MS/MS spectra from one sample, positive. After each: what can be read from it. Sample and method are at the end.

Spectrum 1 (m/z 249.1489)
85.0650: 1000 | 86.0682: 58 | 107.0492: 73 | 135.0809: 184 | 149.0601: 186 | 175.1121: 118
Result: Ion formula C15H21O3+; adduct and structure open. Estimated probability 1.00. tR 4.8 min.
Peak assignments: 175.1121: C12H15O+ (C3H6O2 lost); 149.0601: C9H9O2+; 135.0809: C9H11O+; 107.0492: C7H7O+; 85.0650: C5H9O+
Chance of each structure for C15H20O3 [M+H]+: 1-(4-ethoxyphenyl)-2-(1-methoxycyclobutyl)ethanone, CCOc1ccc(C(=O)CC2(OC)CCC2)cc1: 0.08; 1-(4-ethoxyphenyl)-2-(oxan-2-yl)ethanone, CCOc1ccc(C(=O)CC2CCCCO2)cc1: 0.05; other: 0.87

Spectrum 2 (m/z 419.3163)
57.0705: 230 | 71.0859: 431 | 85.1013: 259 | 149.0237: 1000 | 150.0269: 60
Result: Level 4: C26H42O4 | [M+H]+. tR 7.8 min.
Peak assignments: 149.0237: C8H5O3+; 85.1013: C6H13+; 71.0859: C5H11+; 57.0705: C4H9+

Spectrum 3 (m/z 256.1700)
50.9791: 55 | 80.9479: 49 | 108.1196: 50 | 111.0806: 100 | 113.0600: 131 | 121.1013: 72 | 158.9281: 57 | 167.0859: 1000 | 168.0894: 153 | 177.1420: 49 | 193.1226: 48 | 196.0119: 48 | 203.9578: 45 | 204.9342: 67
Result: Ion formula C17H22NO+; adduct and structure open. Class: Benzene and substituted derivatives. Estimated probability 0.99. tR 3.4 min.
Peak assignments: 167.0859: C13H11+ (C4H11NO lost); 121.1013: C9H13+; 111.0806: C7H11O+

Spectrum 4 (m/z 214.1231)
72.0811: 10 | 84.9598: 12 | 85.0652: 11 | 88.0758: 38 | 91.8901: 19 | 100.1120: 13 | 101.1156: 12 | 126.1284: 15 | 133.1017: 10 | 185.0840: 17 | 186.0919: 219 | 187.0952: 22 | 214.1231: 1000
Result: Ion formula C14H16NO+; adduct and structure open. Estimated probability 1.00. tR 3.0 min.
Peak assignments: 214.1231: C14H16NO+ precursor; 186.0919: C12H12NO+ (C2H4 lost); 133.1017: C10H13+ (C4H3NO lost); 88.0758: C4H10NO+; 85.0652: C5H9O+; 72.0811: C4H10N+

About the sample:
This injection: blank injection
Accession: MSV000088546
